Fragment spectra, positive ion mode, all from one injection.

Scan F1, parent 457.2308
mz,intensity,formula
86.0964,999,C5H12N+
70.0652,971,C4H8N+
72.0808,962,C4H10N+
229.1546,813,C11H21N2O3+
233.1131,561,C9H17N2O5+
84.0444,436,C4H6NO+
197.1285,425,C10H17N2O2+
118.0862,368,C5H12NO2+
88.0393,326,C3H6NO2+
340.1497,284,C15H22N3O6+
-> Likely formula C20H32N4O8 ([M+H]+, ion C20H33N4O8+). Retention 4.2 min.
Chance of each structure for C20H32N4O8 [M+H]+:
  CCC(C)C(NC(=O)C1CCC(=O)N1)C(=O)NC(CC(=O)O)C(=O)NC(C(=O)O)C(C)C (in silico) (0.15)
  not listed (0.85)

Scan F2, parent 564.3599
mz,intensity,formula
89.0597,999,C4H9O2+
133.0860,605,C6H13O3+
177.1119,267,C8H17O4+
70.0653,227,
86.0964,207,
547.3323,127,C24H51O13+ loss of NH3
72.0808,90,
87.0441,77,C4H7O2+
84.0808,58,
110.0711,49,
-> The ion is C24H54NO13+. Retention 4.3 min.

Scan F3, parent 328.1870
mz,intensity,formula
104.0707,999,C4H10NO2+
86.0964,653,C5H12N+
197.1287,349,C10H17N2O2+
84.0444,325,C4H6NO+
225.1231,55,C11H17N2O3+
99.0440,32,
202.8018,23,
221.9949,23,
114.0064,21,
-> Tentative composition C15H26N3O5+. Retention 4.3 min.
Chance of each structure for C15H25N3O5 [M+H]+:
  COC(=O)C(C)NC(=O)C(CC(C)C)NC(=O)C1CCC(=O)N1 (in silico) (0.06)
  CCC(C)C(NC(=O)C1CCC(=O)N1)C(=O)NC(C)C(=O)OC (in silico) (0.06)
  CC(C)CC(NC(=O)C1CCC(=O)N1)C(=O)NC(C)(C)C(=O)O (in silico) (0.05)
  CCOC(=O)CNC(=O)C(CC(C)C)NC(=O)C1CCC(=O)N1 (0.03)
  not listed (0.80)

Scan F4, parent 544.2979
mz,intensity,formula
70.0652,999,C4H8N+
316.1864,401,C14H26N3O5+
86.0964,286,C5H12N+
120.0808,131,C8H10N+
185.0924,106,C8H13N2O3+
157.0969,75,C7H13N2O2+
229.1541,74,C11H21N2O3+
201.1231,68,C9H17N2O3+
187.1081,60,C8H15N2O3+
219.1336,47,C9H19N2O4+
-> Likely formula C24H41N5O9 ([M+H]+, ion C24H42N5O9+). Retention 4.3 min.

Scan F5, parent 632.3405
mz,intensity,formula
159.0917,999,C10H11N2+
272.1758,963,C16H22N3O+
86.0964,934,C5H12N+
144.0809,651,C10H10N+
632.3401,568,C30H46N7O8+ precursor
130.0652,530,C9H8N+
187.0868,487,C11H11N2O+
255.1488,421,C16H19N2O+
300.1712,386,C17H22N3O2+
170.0603,383,C11H8NO+
-> Likely formula C30H45N7O8 ([M+H]+, ion C30H46N7O8+). Class: Polypeptides. Retention 4.3 min.

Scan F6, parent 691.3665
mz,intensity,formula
86.0965,999,C5H12N+
70.0652,916,C4H8N+
201.1234,656,C9H17N2O3+
342.2022,639,C16H28N3O5+
187.1078,592,C8H15N2O3+
229.1182,301,C10H17N2O4+
136.0759,214,C8H10NO+
505.2652,137,C25H37N4O7+
350.1705,129,C17H24N3O5+
156.1020,61,C8H14NO2+
-> Likely formula C33H50N6O10 ([M+H]+, ion C33H51N6O10+). Class: Polypeptides. Retention 4.3 min.

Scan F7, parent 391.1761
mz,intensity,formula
159.0917,999,C10H11N2+ tryptophan immonium
130.0652,536,C9H8N+ indolylmethyl (quinolinium)
245.0919,513,C13H13N2O3+
132.0809,455,C9H10N+ from *Cc1c[nH]c2ccccc12
170.0601,304,C11H8NO+
144.0809,285,C10H10N+
374.1493,182,C22H20N3O3+ loss of NH3
83.0491,143,
188.0707,81,C11H10NO2+ from *C(Cc1c[nH]c2ccccc12)C(=O)O
391.1769,79,C22H23N4O3+ precursor
-> Putatively H-trp-trp-oh (C22H22N4O3, [M+H]+): N(C(=O)C(N)Cc1c[nH]c2ccccc12)C(Cc1c[nH]c2ccccc12)C(=O)O. Retention 4.3 min.

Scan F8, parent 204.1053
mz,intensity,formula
100.1121,999,C6H14N+
187.0788,876,C9H15O2S+ loss of NH3
204.1053,842,C9H18NO2S+ precursor
58.9953,616,C2H3S+
81.0699,609,C6H9+
158.0999,410,C8H16NS+ loss of CH2O2
55.0545,346,C4H7+
86.9900,329,C3H3OS+
115.0577,198,C6H11S+ loss of C3H7NO2
73.0107,180,C3H5S+
-> The ion is C9H18NO2S+. Retention 4.3 min.

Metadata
Sample origin: Homo sapiens
Mass spectrometer: Q Exactive
Treatment: before Trikafta
Clinical group: cystic fibrosis
Project: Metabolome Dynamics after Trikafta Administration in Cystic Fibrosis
Keywords: Cystic fibrosis, TRIKAFTA
MassIVE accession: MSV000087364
